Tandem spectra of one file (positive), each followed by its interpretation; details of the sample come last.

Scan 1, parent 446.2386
strong (>30%): 93.0701 [C7H9+] 95.0858 [C7H11+] 107.0858 [C8H11+] 109.1014 [C8H13+] 133.1015 [C10H13+] 135.1171 [C10H15+] 147.1171 [C11H15+] 179.1070 [C11H15O2+] 189.1641 [C14H21+] 217.1593 [C15H21O+] 235.1696 [C15H23O2+] 335.2374
medium (5-30%): 69.0704 [C5H9+] 76.0397 81.0703 [C6H9+] 105.0701 [C8H9+] 119.0858 [C9H11+] 121.1014 [C9H13+] 149.0964 [C10H13O+] 149.1329 [C11H17+] 157.1017 [C12H13+] 159.1174 [C12H15+] 161.0966 [C11H13O+] 161.1329 [C12H17+] 173.1331 [C13H17+] 175.1486 [C13H19+] 199.1483 [C15H19+] 209.1330 [C16H17+] 227.1435 [C16H19O+] 253.1597 [C18H21O+ (loss of C3H15NO8)] 317.2269 353.2486 387.2359 [C20H35O7+ (loss of CHNO2)] 410.2705 428.2803 446.2447
Likely formula C21H32O9 ([M+NH4]+, ion C21H36NO9+). Elutes at 3.5 min.

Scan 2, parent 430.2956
strong (>30%): 76.0397 [C2H6NO2+] 158.0815 [C7H12NO3+] 159.1172 [C12H15+] 199.1484 [C15H19+] 209.1330 [C16H17+] 227.1438 [C16H19O+] 319.2423 [C24H31+ (loss of C2H9NO4)] 337.2529 [C24H33O+ (loss of C2H7NO3)] 412.2855 [C26H38NO3+ (loss of H2O)]
medium (5-30%): 81.0702 [C6H9+] 85.0650 [C5H9O+] 93.0701 [C7H9+] 95.0857 [C7H11+] 105.0701 [C8H9+] 107.0857 [C8H11+] 109.1014 [C8H13+] 119.0858 [C9H11+] 121.1014 [C9H13+] 131.0856 [C10H11+] 133.1015 [C10H13+] 135.1169 [C10H15+] 145.1014 [C11H13+] 147.1171 [C11H15+] 149.0963 [C10H13O+] 157.1014 [C12H13+] 161.1329 [C12H17+] 173.1328 [C13H17+] 185.1328 [C14H17+] 201.1641 [C15H21+] 211.1483 [C16H19+] 213.1641 [C16H21+] 225.1644 [C17H21+] 227.1792 [C17H23+] 229.1592 [C16H21O+] 355.2639 [C24H35O2+ (loss of C2H5NO2)] 430.2953 [C26H40NO4+ precursor]
Composition C26H40NO4+; not identified further. Elutes at 3.5 min.

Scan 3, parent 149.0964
strong (>30%): 149.0965 [C10H13O+ precursor]
medium (5-30%): 79.0546 [C6H7+ (loss of C4H6O)] 81.0702 [C6H9+ (loss of C4H4O)] 91.0545 [C7H7+ (loss of C3H6O)] 93.0702 [C7H9+ (loss of C3H4O)] 105.0702 [C8H9+ (loss of C2H4O)] 107.0858 [C8H11+ (loss of C2H2O)] 121.0286 121.1015 [C9H13+ (loss of CO)] 131.0494
weak (<5%): 55.0185 [C3H3O+ (loss of C7H10)] 55.0548 [C4H7+ (loss of C6H6O)] 65.0391 [C5H5+ (loss of C5H8O)] 67.0547 [C5H7+ (loss of C5H6O)] 69.0705 [C5H9+ (loss of C5H4O)] 94.0734 95.0494 [C6H7O+ (loss of C4H6)] 103.0546 [C8H7+ (loss of C2H6O)] 107.0495 [C7H7O+ (loss of C3H6)] 119.0856 [C9H11+ (loss of CH2O)] 121.0652 [C8H9O+ (loss of C2H4)] 122.0193 122.0602 122.1046 123.0804 [C8H11O+ (loss of C2H2)] 131.0856 [C10H11+ (loss of H2O)] 132.0445 133.0288
Composition C10H13O+; not identified further. Elutes at 3.5 min.

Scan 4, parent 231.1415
strong (>30%): 61.0112 [C2H5S+ (loss of C10H18O2)] 69.0704 [C5H9+ (loss of C7H14O2S)] 93.0701 [C7H9+ (loss of C5H14O2S)] 97.0650 [C6H9O+ (loss of C6H14OS)] 107.0857 [C8H11+ (loss of C4H12O2S)] 135.1171 [C10H15+ (loss of C2H8O2S)] 153.1277 [C10H17O+ (loss of C2H6OS)]
medium (5-30%): 55.0549 [C4H7+ (loss of C8H16O2S)] 57.0341 [C3H5O+ (loss of C9H18OS)] 57.0705 [C4H9+ (loss of C8H14O2S)] 67.0547 [C5H7+ (loss of C7H16O2S)] 71.0496 [C4H7O+ (loss of C8H16OS)] 73.0288 [C3H5O2+ (loss of C9H18S)] 79.0546 [C6H7+ (loss of C6H16O2S)] 81.0702 [C6H9+ (loss of C6H14O2S)] 83.0495 [C5H7O+ (loss of C7H16OS)] 83.0858 [C6H11+ (loss of C6H12O2S)] 95.0857 [C7H11+ (loss of C5H12O2S)] 109.1014 [C8H13+ (loss of C4H10O2S)] 111.0806 [C7H11O+ (loss of C5H12OS)] 111.1170 [C8H15+ (loss of C4H8O2S)] 143.0891 [C8H15S+ (loss of C4H8O2)] 171.1384 [C10H19O2+ (loss of C2H4S)] 231.1405 [C12H23O2S+ precursor]
weak (<5%): 72.0813 115.0756 [C6H11O2+ (loss of C6H12S)] 136.1204
Composition C12H23O2S+; not identified further. Elutes at 3.5 min.

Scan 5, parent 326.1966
strong (>30%): 85.0286 [C4H5O2+] 183.1019 [C10H15O3+ (loss of C7H13NO2)] 326.1964 [C17H28NO5+ precursor]
medium (5-30%): 60.0813 [C3H10N+] 165.0913 [C10H13O2+ (loss of C7H15NO3)] 267.1228 [C14H19O5+ (loss of C3H9N)]
weak (<5%): 184.1052
Fragments are those of a acylcarnitine. Mass fits CAR 10:3;O, C17H27NO5, as [M+H]+. Only the carbons, unsaturation and extra oxygens of the chain are known. Elutes at 3.4 min.

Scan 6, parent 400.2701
strong (>30%): 85.0287 [C4H5O2+] 400.2702 [C21H38NO6+ precursor]
medium (5-30%): 60.0814 [C3H10N+] 67.0547 [C5H7+] 69.0704 [C5H9+] 79.0546 [C6H7+] 81.0702 [C6H9+] 83.0859 [C6H11+] 93.0701 [C7H9+] 95.0858 [C7H11+] 105.0701 [C8H9+] 107.0857 [C8H11+] 109.1015 [C8H13+] 119.0858 [C9H11+] 121.1014 [C9H13+] 133.1014 [C10H13+] 135.1171 [C10H15+] 144.1022 [C7H14NO2+] 153.1276 [C10H17O+] 161.1329 [C12H17+] 179.1434 [C12H19O+] 197.1539 [C12H21O2+] 223.1699 [C14H23O2+ (loss of C7H15NO4)]
weak (<5%): 55.0548 [C4H7+] 57.0704 [C4H9+] 71.0496 [C4H7O+] 91.0544 [C7H7+] 97.0651 [C6H9O+] 99.0807 [C6H11O+] 109.0650 [C7H9O+] 123.0808 [C8H11O+] 149.1328 [C11H17+] 175.1489 [C13H19+] 221.1545 [C14H21O2+ (loss of C7H17NO4)] 239.1649 [C14H23O3+ (loss of C7H15NO3)] 323.1855 [C18H27O5+ (loss of C3H11NO)]
Lipid: CAR 14:2;O2 (C21H37NO6, [M+H]+). Elutes at 3.5 min.

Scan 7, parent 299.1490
strong (>30%): 85.0287 [C4H5O2+] 115.0391 [C5H7O3+ (loss of C10H16O3)] 130.0501 179.0706 [C10H11O3+ (loss of C5H12O3)] 207.1020 [C12H15O3+ (loss of C3H8O3)] 221.1177 [C13H17O3+ (loss of C2H6O3)] 249.1125 [C14H17O4+ (loss of CH6O2)]
medium (5-30%): 69.0703 [C5H9+] 76.0397 81.0702 [C6H9+] 93.0700 [C7H9+] 95.0857 [C7H11+] 99.0442 [C5H7O2+] 107.0857 [C8H11+ (loss of C7H12O6)] 109.1014 [C8H13+ (loss of C7H10O6)] 119.0858 [C9H11+ (loss of C6H12O6)] 121.0650 [C8H9O+ (loss of C7H14O5)] 125.0600 [C7H9O2+ (loss of C8H14O4)] 133.1013 [C10H13+ (loss of C5H10O6)] 145.1015 [C11H13+ (loss of C4H10O6)] 147.0770 149.0964 [C10H13O+ (loss of C5H10O5)] 163.1122 [C11H15O+ (loss of C4H8O5)] 165.0549 [C9H9O3+ (loss of C6H14O3)] 166.0865 181.0863 [C10H13O3+ (loss of C5H10O3)] 189.0913 [C12H13O2+ (loss of C3H10O4)] 203.1069 [C13H15O2+ (loss of C2H8O4)] 205.1227 [C13H17O2+ (loss of C2H6O4)] 225.0763 [C11H13O5+ (loss of C4H10O)] 231.1018 [C14H15O3+ (loss of CH8O3)] 237.1489 [C14H21O3+ (loss of CH2O3)] 241.1439 [C13H21O4+ (loss of C2H2O2)] 263.1281 [C15H19O4+ (loss of 2 H2O)] 267.1229 [C14H19O5+ (loss of CH4O)] 281.1385 [C15H21O5+ (loss of H2O)]
Likely formula C15H22O6 ([M+H]+, ion C15H23O6+). Elutes at 3.5 min.

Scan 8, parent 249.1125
strong (>30%): 55.0549 [C4H7+ (loss of C10H10O4)] 153.0550 [C8H9O3+ (loss of C6H8O)] 189.0914 [C12H13O2+ (loss of C2H4O2)] 207.1021 [C12H15O3+ (loss of C2H2O)]
medium (5-30%): 67.0548 [C5H7+ (loss of C9H10O4)] 69.0704 [C5H9+ (loss of C9H8O4)] 79.0546 [C6H7+ (loss of C8H10O4)] 81.0702 [C6H9+ (loss of C8H8O4)] 83.0495 [C5H7O+ (loss of C9H10O3)] 84.0447 91.0544 [C7H7+ (loss of C7H10O4)] 92.0577 93.0701 [C7H9+ (loss of C7H8O4)] 95.0856 [C7H11+ (loss of C7H6O4)] 97.1014 [C7H13+ (loss of C7H4O4)] 102.0552 105.0701 [C8H9+ (loss of C6H8O4)] 107.0857 [C8H11+ (loss of C6H6O4)] 109.1015 [C8H13+ (loss of C6H4O4)] 119.0858 [C9H11+ (loss of C5H6O4)] 121.1014 [C9H13+ (loss of C5H4O4)] 125.0966 [C8H13O+ (loss of C6H4O3)] 129.0656 130.0502 133.1015 [C10H13+ (loss of C4H4O4)] 135.1171 [C10H15+ (loss of C4H2O4)] 147.1171 [C11H15+ (loss of C3H2O4)] 161.0964 [C11H13O+ (loss of C3H4O3)] 165.0550 [C9H9O3+ (loss of C5H8O)] 175.1123 [C12H15O+ (loss of C2H2O3)] 189.1641 193.0499 [C10H9O4+ (loss of C4H8)] 203.1071 [C13H15O2+ (loss of CH2O2)] 208.1058 231.1404 249.1112 [C14H17O4+ precursor]
Composition C14H17O4+; not identified further. Elutes at 3.5 min.

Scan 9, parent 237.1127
strong (>30%): 135.0806 [C9H11O+ (loss of C4H6O3)] 163.0757 [C10H11O2+ (loss of C3H6O2)] 195.1019 [C11H15O3+ (loss of C2H2O)]
medium (5-30%): 93.0701 [C7H9+ (loss of C6H8O4)] 95.0857 [C7H11+ (loss of C6H6O4)] 107.0857 [C8H11+ (loss of C5H6O4)] 109.1014 [C8H13+ (loss of C5H4O4)] 121.1013 [C9H13+ (loss of C4H4O4)] 149.0964 [C10H13O+ (loss of C3H4O3)] 150.0077 177.0914 [C11H13O2+ (loss of C2H4O2)] 177.1274 191.1069 [C12H15O2+ (loss of CH2O2)] 193.0862 [C11H13O3+ (loss of C2H4O)]
weak (<5%): 81.0702 [C6H9+ (loss of C7H8O4)] 119.0857 [C9H11+ (loss of C4H6O4)] 147.0807 [C10H11O+ (loss of C3H6O3)] 196.1054 237.1122 [C13H17O4+ precursor]
Composition C13H17O4+; not identified further. Elutes at 3.5 min.

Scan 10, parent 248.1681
strong (>30%): 61.0112 [C2H5S+ (loss of C10H21NO2)] 69.0703 [C5H9+ (loss of C7H17NO2S)] 135.1170 [C10H15+ (loss of C2H11NO2S)] 153.1277 [C10H17O+ (loss of C2H9NOS)] 231.1417 [C12H23O2S+ (loss of NH3)]
medium (5-30%): 71.0496 [C4H7O+ (loss of C8H19NOS)] 81.0702 [C6H9+ (loss of C6H17NO2S)] 83.0858 [C6H11+ (loss of C6H15NO2S)] 91.0544 [C7H7+ (loss of C5H19NO2S)] 93.0701 [C7H9+ (loss of C5H17NO2S)] 95.0857 [C7H11+ (loss of C5H15NO2S)] 97.0650 [C6H9O+ (loss of C6H17NOS)] 107.0857 [C8H11+ (loss of C4H15NO2S)] 109.1014 [C8H13+ (loss of C4H13NO2S)] 111.0806 [C7H11O+ (loss of C5H15NOS)] 111.1170 [C8H15+ (loss of C4H11NO2S)] 129.0660 143.0892 [C8H15S+ (loss of C4H11NO2)] 171.1383 [C10H19O2+ (loss of C2H7NS)] 232.1451
weak (<5%): 57.0341 [C3H5O+ (loss of C9H21NOS)] 57.0705 [C4H9+ (loss of C8H17NO2S)] 79.0545 [C6H7+ (loss of C6H19NO2S)] 84.0447 [C4H6NO+ (loss of C8H20OS)] 154.1310
Composition C12H26NO2S+; not identified further. Elutes at 3.5 min.

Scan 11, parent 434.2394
strong (>30%): 67.0547 [C5H7+] 81.0702 [C6H9+] 95.0857 [C7H11+] 109.1014 [C8H13+] 121.1014 [C9H13+] 187.1484 [C14H19+] 205.1591 [C14H21O+] 223.1698 [C14H23O2+]
medium (5-30%): 69.0704 [C5H9+] 79.0546 [C6H7+] 85.0651 [C5H9O+] 93.0701 [C7H9+] 105.0701 [C8H9+] 107.0857 [C8H11+] 119.0857 [C9H11+] 123.0807 [C8H11O+] 123.1170 [C9H15+] 125.0963 [C8H13O+] 131.0857 [C10H11+] 133.1014 [C10H13+] 135.0807 [C9H11O+] 135.1170 [C10H15+] 141.0185 [C6H5O4+] 145.1014 [C11H13+] 147.1171 [C11H15+] 149.0964 [C10H13O+] 153.0913 [C9H13O2+] 159.1172 [C12H15+] 161.1329 [C12H17+] 163.1121 [C11H15O+] 163.1485 [C12H19+] 167.1070 [C10H15O2+] 177.1642 [C13H21+] 181.1225 [C11H17O2+] 224.1731 363.1810 [C20H27O6+ (loss of H9NO3)]
Likely formula C20H32O9 ([M+NH4]+, ion C20H36NO9+). Elutes at 3.6 min.

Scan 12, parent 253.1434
strong (>30%): 151.0758 [C9H11O2+ (loss of C5H10O2)] 179.0707 [C10H11O3+ (loss of C4H10O)] 197.0812 [C10H13O4+ (loss of C4H8)] 253.1424 [C14H21O4+ precursor]
medium (5-30%): 55.0549 [C4H7+ (loss of C10H14O4)] 67.0547 [C5H7+ (loss of C9H14O4)] 69.0704 [C5H9+ (loss of C9H12O4)] 71.0860 [C5H11+ (loss of C9H10O4)] 79.0546 [C6H7+ (loss of C8H14O4)] 81.0702 [C6H9+ (loss of C8H12O4)] 93.0701 [C7H9+ (loss of C7H12O4)] 95.0858 [C7H11+ (loss of C7H10O4)] 105.0701 [C8H9+ (loss of C6H12O4)] 107.0857 [C8H11+ (loss of C6H10O4)] 109.0651 [C7H9O+ (loss of C7H12O3)] 109.1014 [C8H13+ (loss of C6H8O4)] 119.0859 [C9H11+ (loss of C5H10O4)] 121.1015 [C9H13+ (loss of C5H8O4)] 133.0651 [C9H9O+ (loss of C5H12O3)] 133.1013 [C10H13+ (loss of C4H8O4)] 135.0807 [C9H11O+ (loss of C5H10O3)] 136.1121 137.0601 [C8H9O2+ (loss of C6H12O2)] 145.1015 [C11H13+ (loss of C3H8O4)] 147.1172 [C11H15+ (loss of C3H6O4)] 157.1015 [C12H13+ (loss of C2H8O4)] 159.1174 [C12H15+ (loss of C2H6O4)] 161.1329 [C12H17+ (loss of C2H4O4)] 171.1172 [C13H15+ (loss of CH6O4)] 175.1122 [C12H15O+ (loss of C2H6O3)] 189.1279 [C13H17O+ (loss of CH2O2 + H2O)] 193.0863 [C11H13O3+ (loss of C3H8O)] 193.1225 [C12H17O2+ (loss of C2H4O2)] 207.1383 [C13H19O2+ (loss of CH2O2)] 217.1230 [C14H17O2+ (loss of 2 H2O)] 235.1332 [C14H19O3+ (loss of H2O)]
Composition C14H21O4+; not identified further. Elutes at 3.6 min.

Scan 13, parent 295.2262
strong (>30%): 55.0549 [C4H7+] 67.0548 [C5H7+] 69.0704 [C5H9+] 71.0860 [C5H11+] 79.0546 [C6H7+] 81.0702 [C6H9+] 93.0701 [C7H9+] 95.0857 [C7H11+] 97.1014 [C7H13+ (loss of C11H18O3)] 107.0857 [C8H11+ (loss of C10H20O3)] 109.1015 [C8H13+ (loss of C10H18O3)] 111.0807 [C7H11O+ (loss of C11H20O2)] 119.0857 [C9H11+ (loss of C9H20O3)] 121.1014 [C9H13+ (loss of C9H18O3)] 125.0964 [C8H13O+ (loss of C10H18O2)] 133.1015 [C10H13+ (loss of C8H18O3)] 135.1171 [C10H15+ (loss of C8H16O3)] 149.0237 193.0862 197.1289 221.0814 277.2162 [C18H29O2+ (loss of H2O)]
medium (5-30%): 55.0185 [C3H3O+] 83.0858 [C6H11+] 91.0544 [C7H7+] 99.0807 [C6H11O+ (loss of C12H20O2)] 105.0702 [C8H9+ (loss of C10H22O3)] 134.0966 135.0808 [C9H11O+ (loss of C9H20O2)] 139.1121 [C9H15O+ (loss of C9H16O2)] 147.1172 [C11H15+ (loss of C7H16O3)] 149.1330 [C11H17+ (loss of C7H14O3)] 151.1121 [C10H15O+ (loss of C8H16O2)] 161.1330 [C12H17+ (loss of C6H14O3)] 253.1073 295.2274 [C18H31O3+ precursor]
Composition C18H31O3+; not identified further. Elutes at 3.5 min.

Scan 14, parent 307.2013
strong (>30%): 122.0966 [C8H12N+ (loss of C9H15NO3)] 182.1179 [C10H16NO2+ (loss of C7H11NO)]
medium (5-30%): 126.0916 [C7H12NO+ (loss of C10H15NO2)] 164.1074 [C10H14NO+ (loss of C7H13NO2)] 183.1214 247.1808 [C15H23N2O+ (loss of C2H4O2)] 307.2016 [C17H27N2O3+ precursor]
weak (<5%): 83.0858 [C6H11+]
Tentative composition C17H27N2O3+. Elutes at 3.5 min.

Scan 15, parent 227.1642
strong (>30%): 67.0547 [C5H7+ (loss of C8H16O3)] 71.0860 [C5H11+ (loss of C8H12O3)] 81.0702 [C6H9+ (loss of C7H14O3)] 93.0701 [C7H9+ (loss of C6H14O3)] 95.0857 [C7H11+ (loss of C6H12O3)] 99.0806 [C6H11O+ (loss of C7H12O2)] 101.0235 [C4H5O3+ (loss of C9H18)] 107.0857 [C8H11+ (loss of C5H12O3)] 109.1014 [C8H13+ (loss of C5H10O3)] 119.0858 [C9H11+ (loss of C4H12O3)] 123.1170 [C9H15+ (loss of C4H8O3)] 135.1170 [C10H15+ (loss of C3H8O3)] 149.1328 [C11H17+ (loss of C2H6O3)] 159.1172 [C12H15+ (loss of CH8O3)] 177.1277 [C12H17O+ (loss of CH6O2)] 195.1383 [C12H19O2+ (loss of CH4O)]
medium (5-30%): 57.0341 [C3H5O+ (loss of C10H18O2)] 65.0391 [C5H5+ (loss of C8H18O3)] 68.9976 [C3HO2+ (loss of C10H22O)] 69.0704 [C5H9+ (loss of C8H14O3)] 71.0496 [C4H7O+ (loss of C9H16O2)] 79.0546 [C6H7+ (loss of C7H16O3)] 83.0495 [C5H7O+ (loss of C8H16O2)] 85.0650 [C5H9O+ (loss of C8H14O2)] 93.0337 [C6H5O+ (loss of C7H18O2)] 121.1014 [C9H13+ (loss of C4H10O3)] 125.0236 131.0858 [C10H11+ (loss of C3H12O3)] 133.1014 [C10H13+ (loss of C3H10O3)] 137.0963 [C9H13O+ (loss of C4H10O2)] 145.1016 [C11H13+ (loss of C2H10O3)] 149.0964 [C10H13O+ (loss of C3H10O2)] 153.1277 [C10H17O+ (loss of C3H6O2)] 167.0706 191.1070 209.1175
Composition C13H23O3+; not identified further. Elutes at 3.6 min.

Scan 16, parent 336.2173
strong (>30%): 85.0287 [C4H5O2+] 336.2173 [C19H30NO4+ precursor]
medium (5-30%): 60.0813 [C3H10N+] 105.0701 [C8H9+] 147.1171 [C11H15+ (loss of C8H15NO4)] 157.0499 [C7H9O4+ (loss of C12H21N)] 175.1121 [C12H15O+ (loss of C7H15NO3)] 277.1435 [C16H21O4+ (loss of C3H9N)]
weak (<5%): 91.0544 [C7H7+] 119.0857 [C9H11+]
Composition C19H30NO4+; not identified further. Elutes at 3.5 min.

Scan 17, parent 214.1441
strong (>30%): 90.0552 [C3H8NO2+ (loss of C8H12O)] 97.1014 [C7H13+ (loss of C4H7NO3)]
medium (5-30%): 55.0549 [C4H7+ (loss of C7H13NO3)] 67.0548 [C5H7+ (loss of C6H13NO3)] 69.0704 [C5H9+ (loss of C6H11NO3)] 76.0397 [C2H6NO2+ (loss of C9H14O)] 81.0702 [C6H9+ (loss of C5H11NO3)] 83.0858 [C6H11+ (loss of C5H9NO3)] 125.0964 [C8H13O+ (loss of C3H7NO2)] 214.1443 [C11H20NO3+ precursor]
weak (<5%): 107.0858 [C8H11+ (loss of C3H9NO3)] 154.1229 [C9H16NO+ (loss of C2H4O2)]
Composition C11H20NO3+; not identified further. Elutes at 3.5 min.

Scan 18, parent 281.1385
strong (>30%): 115.0392 [C5H7O3+ (loss of C10H14O2)] 149.0964 [C10H13O+ (loss of C5H8O4)] 179.0706 [C10H11O3+ (loss of C5H10O2)] 189.0913 [C12H13O2+ (loss of C3H8O3)] 203.1069 [C13H15O2+ (loss of C2H6O3)] 207.1020 [C12H15O3+ (loss of C3H6O2)] 221.1177 [C13H17O3+ (loss of C2H4O2)] 231.1020 [C14H15O3+ (loss of CH6O2)] 281.1387 [C15H21O5+ precursor]
medium (5-30%): 55.0184 [C3H3O+] 55.0548 [C4H7+] 81.0702 [C6H9+] 87.0443 [C4H7O2+ (loss of C11H14O3)] 95.0857 [C7H11+ (loss of C8H10O5)] 101.0236 [C4H5O3+ (loss of C11H16O2)] 107.0857 [C8H11+ (loss of C7H10O5)] 119.0858 [C9H11+ (loss of C6H10O5)] 121.0651 [C8H9O+ (loss of C7H12O4)] 147.0807 [C10H11O+ (loss of C5H10O4)] 153.0549 [C8H9O3+ (loss of C7H12O2)] 157.1013 [C12H13+ (loss of C3H8O5)] 161.0965 [C11H13O+ (loss of C4H8O4)] 163.1121 [C11H15O+ (loss of C4H6O4)] 165.0549 [C9H9O3+ (loss of C6H12O2)] 167.0705 [C9H11O3+ (loss of C6H10O2)] 175.1121 [C12H15O+ (loss of C3H6O4)] 185.0965 [C13H13O+ (loss of C2H8O4)] 193.0498 [C10H9O4+ (loss of C5H12O)] 208.1054 225.0762 [C11H13O5+ (loss of C4H8)] 249.1124 [C14H17O4+ (loss of CH4O)] 263.1281 [C15H19O4+ (loss of H2O)] 263.1644
weak (<5%): 121.1014 [C9H13+ (loss of C6H8O5)] 145.1014 [C11H13+ (loss of C4H8O5)] 204.1106
Composition C15H21O5+; not identified further. Elutes at 3.5 min.

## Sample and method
Source: Homo sapiens
Instrument: Q Exactive
Preparation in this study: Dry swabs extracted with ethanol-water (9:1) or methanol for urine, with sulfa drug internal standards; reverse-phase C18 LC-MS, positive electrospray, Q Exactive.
Clinical group: healthy
Material: urine
Method: C18 positive ESI, Q Exactive
Extract: methanol
Study: Amerindians UrbanizationGradient
Keywords: feces, urine, skin, urban
MassIVE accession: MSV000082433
